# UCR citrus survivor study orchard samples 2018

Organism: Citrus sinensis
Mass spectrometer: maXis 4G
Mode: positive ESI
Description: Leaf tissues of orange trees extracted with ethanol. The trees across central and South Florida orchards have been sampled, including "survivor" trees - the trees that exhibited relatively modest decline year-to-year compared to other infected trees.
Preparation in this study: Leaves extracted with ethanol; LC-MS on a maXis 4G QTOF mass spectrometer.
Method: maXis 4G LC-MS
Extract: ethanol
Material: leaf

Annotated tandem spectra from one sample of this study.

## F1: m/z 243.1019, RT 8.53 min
128.063 = 6%
131.050 = 28% (C9H7O+)
159.045 = 10%
171.039 = 4%
173.059 = 9% (C11H9O2+ (C4H6O lost))
175.040 = 16% (C10H7O3+ (C5H8 lost))
177.054 = 4%
185.060 = 4% (C12H9O2+ (C3H6O lost))
187.040 = 14% (C11H7O3+ (C4H8 lost))
189.054 = 66% (C11H9O3+ (C4H6 lost))
190.058 = 5%
199.038 = 4%
201.055 = 14% (C12H9O3+ (C3H6 lost))
203.070 = 4% (C12H11O3+ (C3H4 lost))
211.075 = 4% (C14H11O2+ (CH4O lost))
213.052 = 4%
215.072 = 7%
243.102 = 100% (C15H15O3+ (precursor))
Result: Composition C15H15O3+; not identified further. Likely class: Coumarins and derivatives.

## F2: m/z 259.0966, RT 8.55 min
161.059 = 3% (C10H9O2+ (C5H6O2 lost))
189.054 = 8%
199.076 = 2% (C13H11O2+ (C2H4O2 lost))
201.054 = 6% (C12H9O3+ (C3H6O lost))
202.028 = 1%
203.034 = 2% (C11H7O4+ (C4H8 lost))
205.049 = 10% (C11H9O4+ (C4H6 lost))
213.053 = 2%
217.050 = 10% (C12H9O4+ (C3H6 lost))
217.088 = 2%
227.070 = 8% (C14H11O3+ (CH4O lost))
228.075 = 2%
229.050 = 23% (C13H9O4+ (C2H6 lost))
230.054 = 2%
241.086 = 2% (C15H13O3+ (H2O lost))
243.066 = 2% (C14H11O4+ (CH4 lost))
244.072 = 4% (C14H12O4+•)
259.097 = 100% (C15H15O4+ (precursor))
Result: C15H15O4+; most likely C15H14O4 as [M+H]+. No structure assigned. Likely class: Coumarins and derivatives.
Ranked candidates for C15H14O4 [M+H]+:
- Xanthoxyletin, COc1c2c(cc3oc(=O)ccc13)OC(C)(C)C=C2, p=24%
- 5-Methoxyseselin, COc1cc2c(c3oc(=O)ccc13)C=CC(C)(C)O2, p=7%
- something else, p=69%

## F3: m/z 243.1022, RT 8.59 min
128.061 = 4%
129.069 = 4%
131.049 = 18% (C9H7O+)
145.064 = 4% (C10H9O+ (C5H6O2 lost))
159.043 = 14% (C10H7O2+ (C5H8O lost))
161.059 = 4%
173.060 = 13% (C11H9O2+ (C4H6O lost))
175.039 = 12% (C10H7O3+ (C5H8 lost))
177.055 = 4% (C10H9O3+ (C5H6 lost))
187.038 = 16%
189.055 = 64% (C11H9O3+ (C4H6 lost))
190.056 = 7%
199.037 = 3%
201.054 = 19% (C12H9O3+ (C3H6 lost))
203.069 = 5%
213.054 = 4% (C13H9O3+ (C2H6 lost))
215.071 = 3% (C13H11O3+ (C2H4 lost))
243.102 = 100% (C15H15O3+ (precursor))
Result: Composition C15H15O3+; not identified further.

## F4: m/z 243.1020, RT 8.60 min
128.060 = 9%
129.071 = 5%
131.049 = 50% (C9H7O+)
141.068 = 6%
145.065 = 6% (C10H9O+ (C5H6O2 lost))
159.044 = 17% (C10H7O2+ (C5H8O lost))
161.060 = 5% (C10H9O2+ (C5H6O lost))
171.047 = 5%
173.058 = 6%
175.040 = 12% (C10H7O3+ (C5H8 lost))
185.060 = 12% (C12H9O2+ (C3H6O lost))
187.039 = 23% (C11H7O3+ (C4H8 lost))
189.055 = 100% (C11H9O3+ (C4H6 lost))
190.059 = 11%
201.055 = 30% (C12H9O3+ (C3H6 lost))
203.069 = 7%
213.055 = 11% (C13H9O3+ (C2H6 lost))
243.101 = 97% (C15H15O3+ (precursor))
Result: Composition C15H15O3+; not identified further. Likely class: Coumarins and derivatives.

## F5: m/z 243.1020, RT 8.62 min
115.055 = 6% (C9H7+)
131.049 = 38% (C9H7O+)
143.051 = 4%
159.044 = 17% (C10H7O2+ (C5H8O lost))
173.060 = 10% (C11H9O2+ (C4H6O lost))
175.039 = 12% (C10H7O3+ (C5H8 lost))
177.053 = 4%
185.059 = 4% (C12H9O2+ (C3H6O lost))
187.039 = 22% (C11H7O3+ (C4H8 lost))
189.054 = 80% (C11H9O3+ (C4H6 lost))
190.060 = 10%
201.055 = 14% (C12H9O3+ (C3H6 lost))
203.074 = 5%
213.056 = 10% (C13H9O3+ (C2H6 lost))
213.091 = 4% (C14H13O2+ (CH2O lost))
214.060 = 4%
215.071 = 6% (C13H11O3+ (C2H4 lost))
243.102 = 100% (C15H15O3+ (precursor))
Result: Composition C15H15O3+; not identified further. Likely class: Coumarins and derivatives.

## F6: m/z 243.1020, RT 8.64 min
115.054 = 4% (C9H7+)
117.070 = 3% (C9H9+)
131.049 = 31% (C9H7O+)
147.043 = 4%
157.066 = 4%
159.044 = 15% (C10H7O2+ (C5H8O lost))
173.061 = 11% (C11H9O2+ (C4H6O lost))
175.038 = 10% (C10H7O3+ (C5H8 lost))
177.056 = 6%
185.062 = 3%
187.039 = 16% (C11H7O3+ (C4H8 lost))
189.055 = 57% (C11H9O3+ (C4H6 lost))
190.057 = 5%
201.055 = 21% (C12H9O3+ (C3H6 lost))
203.074 = 4%
212.082 = 3%
213.055 = 8% (C13H9O3+ (C2H6 lost))
243.102 = 100% (C15H15O3+ (precursor))
Result: Composition C15H15O3+; not identified further.

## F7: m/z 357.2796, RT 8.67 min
93.070 = 73% (C7H9+)
95.086 = 46% (C7H11+)
121.101 = 39% (C9H13+)
131.087 = 43%
133.101 = 88% (C10H13+)
135.117 = 41% (C10H15+)
145.102 = 33%
147.118 = 100% (C11H15+)
151.112 = 70% (C10H15O+)
161.133 = 36% (C12H17+)
165.127 = 85% (C11H17O+)
173.134 = 57%
213.164 = 43% (C16H21+)
231.174 = 32% (C16H23O+)
245.226 = 46% (C18H29+)
263.237 = 73% (C18H31O+ (C6H6O lost))
337.276 = 39%
339.265 = 52%
Result: Composition C24H37O2+; not identified further.

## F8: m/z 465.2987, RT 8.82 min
121.101 = 4% (C9H13+)
127.015 = 5% (C2H8O4P+)
183.043 = 12% (C5H12O5P+)
339.290 = 100% (C21H39O3+)
340.295 = 19%
Result: C23H46O7P+; most likely C23H45O7P as [M+H]+. No structure assigned. Likely class: Glycerophospholipids.
Ranked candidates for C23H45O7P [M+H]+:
- CCCCCCCCC=CCCCCCCCC(=O)OCC(O)COP(=O)(O)OCC, p=48%
- CCCCCCCCC=CCCCCCCCC(=O)OCC(O)COP(=O)(OC)OC, p=19%
- something else, p=33%

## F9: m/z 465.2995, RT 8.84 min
95.085 = 6% (C7H11+)
127.016 = 5% (C2H8O4P+)
155.013 = 4%
183.042 = 10% (C5H12O5P+)
201.052 = 5% (C5H14O6P+)
339.291 = 100% (C21H39O3+)
340.295 = 24%
Result: C23H46O7P+; most likely C23H45O7P as [M+H]+. No structure assigned. Likely class: Glycerophospholipids.
Ranked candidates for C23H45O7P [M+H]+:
- CCCCCCCCC=CCCCCCCCC(=O)OCC(O)COP(=O)(O)OCC, p=48%
- CCCCCCCCC=CCCCCCCCC(=O)OCC(O)COP(=O)(OC)OC, p=19%
- something else, p=33%

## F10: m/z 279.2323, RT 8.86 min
81.070 = 51% (C6H9+)
83.086 = 8% (C6H11+)
93.070 = 5% (C7H9+)
95.086 = 45% (C7H11+)
96.090 = 4%
97.101 = 4% (C7H13+)
107.085 = 4% (C8H11+)
109.101 = 49% (C8H13+)
121.101 = 6% (C9H13+)
123.117 = 29% (C9H15+)
137.133 = 16% (C10H17+)
179.144 = 4% (C12H19O+)
187.148 = 5%
209.155 = 6%
223.168 = 7%
237.190 = 6%
261.221 = 10% (C18H29O+ (H2O lost))
279.232 = 100% (C18H31O2+ (precursor))
Result: Composition C18H31O2+; not identified further. Likely class: Fatty Acyls.

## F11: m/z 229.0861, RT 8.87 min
115.054 = 1% (C9H7+)
131.049 = 3% (C9H7O+ (C5H6O2 lost))
147.044 = 2% (C9H7O2+ (C5H6O lost))
155.085 = 2% (C12H11+ (C2H2O3 lost))
159.044 = 5% (C10H7O2+ (C4H6O lost))
173.059 = 2% (C11H9O2+ (C3H4O lost))
175.039 = 16% (C10H7O3+ (C4H6 lost))
176.043 = 2%
185.059 = 2% (C12H9O2+ (C2H4O lost))
186.068 = 1%
187.040 = 7% (C11H7O3+ (C3H6 lost))
187.075 = 2% (C12H11O2+ (C2H2O lost))
201.055 = 3% (C12H9O3+ (C2H4 lost))
201.090 = 1%
211.076 = 2% (C14H11O2+ (H2O lost))
213.055 = 6% (C13H9O3+ (CH4 lost))
214.062 = 5% (C13H10O3+•)
229.086 = 100% (C14H13O3+ (precursor))
Result: Composition C14H13O3+; not identified further. Likely class: Coumarins and derivatives.

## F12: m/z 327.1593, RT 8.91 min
165.074 = 6%
213.054 = 7% (C13H9O3+)
239.069 = 32%
240.073 = 5%
241.051 = 15%
243.064 = 6%
245.080 = 8% (C14H13O4+ (C6H10 lost))
253.086 = 6% (C16H13O3+ (C4H10O lost))
255.066 = 6% (C15H11O4+ (C5H12 lost))
259.099 = 11%
261.076 = 10%
270.091 = 5%
271.096 = 35% (C16H15O4+ (C4H8 lost))
272.100 = 6%
285.113 = 19% (C17H17O4+ (C3H6 lost))
297.114 = 22% (C18H17O4+ (C2H6 lost))
298.118 = 5%
327.159 = 100% (C20H23O4+ (precursor))
Result: C20H23O4+; most likely C20H22O4 as [M+H]+. No structure assigned.
Ranked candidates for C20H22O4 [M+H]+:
- Dentatin, C=CC(C)(C)c1c2c(c(OC)c3ccc(=O)oc13)C=CC(C)(C)O2, p=29%
- C=CC(C)(C)c1c(OC)c2c(c3ccc(=O)oc13)OC(C)(C)C=C2, p=17%
- something else, p=54%

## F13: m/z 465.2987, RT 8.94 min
161.131 = 4%
183.042 = 13% (C5H12O5P+)
229.088 = 7%
339.290 = 100% (C21H39O3+)
340.295 = 25%
447.289 = 6% (C23H44O6P+ (H2O lost))
449.266 = 4% (C22H42O7P+ (CH4 lost))
463.295 = 5%
Result: C23H46O7P+; most likely C23H45O7P as [M+H]+. No structure assigned. Likely class: Glycerophospholipids.
Ranked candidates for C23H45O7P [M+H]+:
- CCCCCCCCC=CCCCCCCCC(=O)OCC(O)COP(=O)(O)OCC, p=48%
- CCCCCCCCC=CCCCCCCCC(=O)OCC(O)COP(=O)(OC)OC, p=19%
- something else, p=33%

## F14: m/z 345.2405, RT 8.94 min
81.031 = 59% (C3H6NaO+)
81.068 = 9%
107.085 = 8% (C8H11+)
125.057 = 62% (C5H10NaO2+)
126.062 = 8%
133.100 = 4%
143.071 = 5% (C7H11O3+)
163.148 = 16% (C12H19+)
183.100 = 6%
203.177 = 6%
233.227 = 5% (C17H29+)
243.099 = 4%
243.174 = 68% (C17H23O+)
244.177 = 10%
261.183 = 8% (C15H26NaO2+ (C5H8O lost))
308.100 = 6%
343.223 = 35%
345.241 = 100% (C20H34NaO3+ (precursor))
Result: Composition C20H34NaO3+; not identified further.
Ranked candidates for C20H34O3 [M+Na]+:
- CC(C)CC(=O)OC1CC(C)(C)C2CCC3(C)CC12CCC3O, p=6%
- CC(C)CC(=O)OC1CC2(C)OC(C)(C)C1CC1C(C)CCC12, p=6%
- CC1=CCC2(C)CCC(O)(C(C)C)C2C(OC(=O)CC(C)C)C1, p=4%
- something else, p=84%

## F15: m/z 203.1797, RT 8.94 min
81.071 = 17%
91.054 = 7% (C7H7+)
95.086 = 17% (C7H11+)
105.069 = 17%
107.087 = 24%
109.102 = 15% (C8H13+ (C7H10 lost))
111.123 = 7%
119.085 = 25% (C9H11+ (C6H12 lost))
121.101 = 29% (C9H13+ (C6H10 lost))
123.121 = 9%
133.101 = 13% (C10H13+ (C5H10 lost))
145.102 = 11% (C11H13+ (C4H10 lost))
147.118 = 40% (C11H15+ (C4H8 lost))
149.132 = 31% (C11H17+ (C4H6 lost))
159.042 = 10%
168.042 = 8%
186.056 = 8%
203.179 = 100% (C15H23+ (precursor))
Result: Composition C15H23+; not identified further.

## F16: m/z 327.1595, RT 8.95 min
155.086 = 4% (C12H11+)
183.080 = 4% (C13H11O+)
203.031 = 6%
211.075 = 12% (C14H11O2+)
213.055 = 9% (C13H9O3+)
217.052 = 5%
227.069 = 5%
239.070 = 30% (C15H11O3+ (C5H12O lost))
241.050 = 10% (C14H9O4+ (C6H14 lost))
253.086 = 11% (C16H13O3+ (C4H10O lost))
255.063 = 9%
259.097 = 10% (C15H15O4+ (C5H8 lost))
271.099 = 25%
272.100 = 5%
285.109 = 17%
286.113 = 5%
297.113 = 18% (C18H17O4+ (C2H6 lost))
327.160 = 100% (C20H23O4+ (precursor))
Result: C20H23O4+; most likely C20H22O4 as [M+H]+. No structure assigned.
Ranked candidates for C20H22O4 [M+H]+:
- Dentatin, C=CC(C)(C)c1c2c(c(OC)c3ccc(=O)oc13)C=CC(C)(C)O2, p=29%
- C=CC(C)(C)c1c(OC)c2c(c3ccc(=O)oc13)OC(C)(C)C=C2, p=17%
- something else, p=54%

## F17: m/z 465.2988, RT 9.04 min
98.984 = 9% (H4O4P+)
127.016 = 15% (C2H8O4P+)
155.010 = 22% (C3H8O5P+)
178.051 = 6%
183.042 = 100% (C5H12O5P+)
201.054 = 10%
207.032 = 6%
223.064 = 14%
224.068 = 7%
225.042 = 7%
281.053 = 6%
297.086 = 5%
299.062 = 13%
300.066 = 4%
339.291 = 88% (C21H39O3+)
340.295 = 25%
447.288 = 24% (C23H44O6P+ (H2O lost))
465.298 = 7% (C23H46O7P+ (precursor))
Result: C23H46O7P+; most likely C23H45O7P as [M+H]+. No structure assigned. Likely class: Glycerophospholipids.
Ranked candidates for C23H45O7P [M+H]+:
- CCCCCCCCC=CCCCCCCCC(=O)OCC(O)COP(=O)(O)OCC, p=50%
- CCCCCCCCC=CCCCCCCCC(=O)OCC(O)COP(=O)(OC)OC, p=18%
- something else, p=32%

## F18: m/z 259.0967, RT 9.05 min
161.059 = 2% (C10H9O2+ (C5H6O2 lost))
177.055 = 1% (C10H9O3+ (C5H6O lost))
189.054 = 6% (C11H9O3+ (C4H6O lost))
199.074 = 1%
201.053 = 4%
202.027 = 2%
205.050 = 5% (C11H9O4+ (C4H6 lost))
213.057 = 2%
217.050 = 5% (C12H9O4+ (C3H6 lost))
217.087 = 2% (C13H13O3+ (C2H2O lost))
226.063 = 1%
227.070 = 6% (C14H11O3+ (CH4O lost))
229.050 = 16% (C13H9O4+ (C2H6 lost))
230.053 = 2%
243.063 = 2%
244.072 = 3% (C14H12O4+•)
257.267 = 1%
259.097 = 100% (C15H15O4+ (precursor))
Result: Composition C15H15O4+; not identified further. Likely class: Coumarins and derivatives.

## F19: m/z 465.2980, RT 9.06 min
81.070 = 6% (C6H9+)
97.102 = 6% (C7H13+)
98.984 = 5% (H4O4P+)
127.015 = 12% (C2H8O4P+)
155.011 = 23% (C3H8O5P+)
183.042 = 100% (C5H12O5P+)
196.112 = 9%
201.052 = 17% (C5H14O6P+)
252.175 = 19%
339.291 = 97% (C21H39O3+)
340.293 = 23%
341.297 = 7%
350.260 = 9%
412.229 = 6%
435.381 = 5%
447.287 = 20% (C23H44O6P+ (H2O lost))
448.291 = 6%
463.368 = 13%
Result: C23H46O7P+; most likely C23H45O7P as [M+H]+. No structure assigned. Likely class: Glycerophospholipids.
Ranked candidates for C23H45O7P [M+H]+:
- CCCCCCCCC=CCCCCCCCC(=O)OCC(O)COP(=O)(O)OCC, p=50%
- CCCCCCCCC=CCCCCCCCC(=O)OCC(O)COP(=O)(OC)OC, p=18%
- something else, p=32%

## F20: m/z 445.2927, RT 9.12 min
125.057 = 2% (C5H10NaO2+)
133.102 = 1% (C10H13+)
134.060 = 2%
145.101 = 1% (C11H13+)
152.070 = 2%
161.132 = 4%
181.083 = 10% (C8H14NaO3+)
183.040 = 2%
201.162 = 1%
241.159 = 1% (C17H21O+)
335.127 = 1%
343.225 = 25% (C20H32NaO3+)
344.228 = 5%
403.189 = 4%
404.192 = 2%
443.224 = 1%
445.293 = 100% (C25H42NaO5+ (precursor))
Result: C25H42NaO5+; most likely C25H42O5 as [M+Na]+. No structure assigned. Likely class: Prenol lipids.

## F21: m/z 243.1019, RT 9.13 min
117.069 = 3% (C9H9+)
131.049 = 25% (C9H7O+)
145.066 = 4%
159.045 = 8% (C10H7O2+ (C5H8O lost))
173.059 = 14%
175.039 = 9% (C10H7O3+ (C5H8 lost))
177.055 = 3% (C10H9O3+ (C5H6 lost))
185.059 = 5%
187.039 = 17% (C11H7O3+ (C4H8 lost))
189.055 = 61% (C11H9O3+ (C4H6 lost))
190.055 = 5%
201.055 = 25% (C12H9O3+ (C3H6 lost))
212.073 = 3%
213.054 = 8% (C13H9O3+ (C2H6 lost))
213.091 = 4% (C14H13O2+ (CH2O lost))
215.069 = 3%
228.077 = 3%
243.103 = 100% (C15H15O3+ (precursor))
Result: Composition C15H15O3+; not identified further. Likely class: Coumarins and derivatives.

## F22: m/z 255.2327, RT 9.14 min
83.085 = 46% (C6H11+)
85.099 = 21%
95.085 = 17% (C7H11+)
97.101 = 32% (C7H13+)
109.101 = 34% (C8H13+)
111.080 = 48% (C7H11O+)
115.075 = 16% (C6H11O2+)
121.102 = 22% (C9H13+)
125.094 = 17%
135.116 = 25% (C10H15+)
139.113 = 27% (C9H15O+)
149.132 = 30%
153.130 = 31%
163.147 = 18%
167.145 = 16%
177.166 = 23%
219.210 = 100% (C16H27+ (2 H2O lost))
237.220 = 56%
Result: Composition C16H31O2+; not identified further.

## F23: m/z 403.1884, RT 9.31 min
159.116 = 5% (C12H15+)
161.133 = 8% (C12H17+)
189.054 = 5% (C11H9O3+)
201.057 = 5%
243.102 = 30% (C15H15O3+)
244.109 = 5%
334.119 = 59% (C19H19NaO4+•)
335.125 = 100% (C19H20NaO4+ (C5H8 lost))
336.129 = 16%
403.189 = 71% (C24H28NaO4+ (precursor))
Result: C24H28NaO4+; most likely C24H28O4 as [M+Na]+. No structure assigned.
Ranked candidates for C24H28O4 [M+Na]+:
- Ponfolin, C=CC(C)(C)Oc1c2c(c(C(C)(C)C=C)c3oc(=O)ccc13)OC(C)(C)C=C2, p=26%
- Clausarin, C=CC(C)(C)c1cc2c(O)c3c(c(C(C)(C)C=C)c2oc1=O)OC(C)(C)C=C3, p=4%
- something else, p=70%

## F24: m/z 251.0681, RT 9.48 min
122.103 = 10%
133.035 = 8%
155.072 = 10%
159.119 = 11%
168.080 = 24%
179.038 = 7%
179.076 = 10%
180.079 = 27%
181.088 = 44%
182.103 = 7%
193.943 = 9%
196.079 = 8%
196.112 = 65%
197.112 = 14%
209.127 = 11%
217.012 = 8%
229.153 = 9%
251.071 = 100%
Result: No annotation.

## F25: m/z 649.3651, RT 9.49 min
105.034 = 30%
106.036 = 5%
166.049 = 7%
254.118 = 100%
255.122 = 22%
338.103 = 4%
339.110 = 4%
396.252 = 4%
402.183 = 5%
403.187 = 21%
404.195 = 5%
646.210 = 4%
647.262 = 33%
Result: No confident match or formula.

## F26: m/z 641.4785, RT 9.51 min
107.086 = 25% (C8H11+)
121.100 = 28%
131.085 = 28% (C10H11+)
135.116 = 32% (C10H15+)
145.102 = 33% (C11H13+)
199.112 = 24% (C14H15O+)
201.165 = 37% (C15H21+)
243.101 = 52% (C15H15O3+)
363.273 = 38%
364.272 = 31%
381.282 = 44%
433.311 = 43%
451.321 = 75% (C30H43O3+)
469.331 = 51% (C30H45O4+)
553.427 = 40% (C36H57O4+ (C4H8O2 lost))
623.471 = 35% (C40H63O5+ (H2O lost))
624.475 = 26% (C40H64O5+•)
641.477 = 100% (C40H65O6+ (precursor))
Result: Composition C40H65O6+; not identified further.
Ranked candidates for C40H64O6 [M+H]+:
- CCCCCCCCCC(=O)OCCCC1C(=C(C)C=O)CCC(C)(O)C12CCC(C(=CC=CC(C)=CCC=C(C)C)CO)C2O, p=14%
- something else, p=86%

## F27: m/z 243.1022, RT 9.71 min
128.063 = 4%
129.069 = 5% (C10H9+)
131.049 = 21% (C9H7O+)
132.051 = 5%
145.063 = 4%
155.085 = 4% (C12H11+ (C3H4O3 lost))
159.044 = 8% (C10H7O2+ (C5H8O lost))
173.059 = 10% (C11H9O2+ (C4H6O lost))
175.039 = 11% (C10H7O3+ (C5H8 lost))
177.054 = 5%
187.038 = 13% (C11H7O3+ (C4H8 lost))
188.041 = 5%
189.055 = 57% (C11H9O3+ (C4H6 lost))
190.058 = 8%
201.055 = 21% (C12H9O3+ (C3H6 lost))
213.055 = 10% (C13H9O3+ (C2H6 lost))
240.108 = 15%
243.103 = 100%
Result: Composition C15H15O3+; not identified further. Likely class: Coumarins and derivatives.

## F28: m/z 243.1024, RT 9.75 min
115.055 = 5% (C9H7+)
129.071 = 5% (C10H9+)
131.049 = 31% (C9H7O+)
145.066 = 6% (C10H9O+ (C5H6O2 lost))
159.044 = 14% (C10H7O2+ (C5H8O lost))
168.046 = 6%
173.060 = 13% (C11H9O2+ (C4H6O lost))
175.041 = 11%
177.049 = 7%
187.040 = 10% (C11H7O3+ (C4H8 lost))
189.056 = 58% (C11H9O3+ (C4H6 lost))
190.058 = 10%
201.055 = 20% (C12H9O3+ (C3H6 lost))
203.073 = 5%
213.055 = 7% (C13H9O3+ (C2H6 lost))
215.070 = 8% (C13H11O3+ (C2H4 lost))
240.111 = 14%
243.103 = 100% (C15H15O3+ (precursor))
Result: Composition C15H15O3+; not identified further. Likely class: Coumarins and derivatives.

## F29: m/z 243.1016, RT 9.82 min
115.054 = 3% (C9H7+)
128.062 = 4%
131.049 = 26% (C9H7O+)
143.049 = 3% (C10H7O+)
159.042 = 8%
160.049 = 3%
173.058 = 7%
175.039 = 10% (C10H7O3+ (C5H8 lost))
177.053 = 5%
187.040 = 10% (C11H7O3+ (C4H8 lost))
189.055 = 50% (C11H9O3+ (C4H6 lost))
190.057 = 6%
199.041 = 3%
201.054 = 18% (C12H9O3+ (C3H6 lost))
203.072 = 4%
213.054 = 7% (C13H9O3+ (C2H6 lost))
215.069 = 3%
243.101 = 100% (C15H15O3+ (precursor))
Result: Composition C15H15O3+; not identified further. Likely class: Coumarins and derivatives.
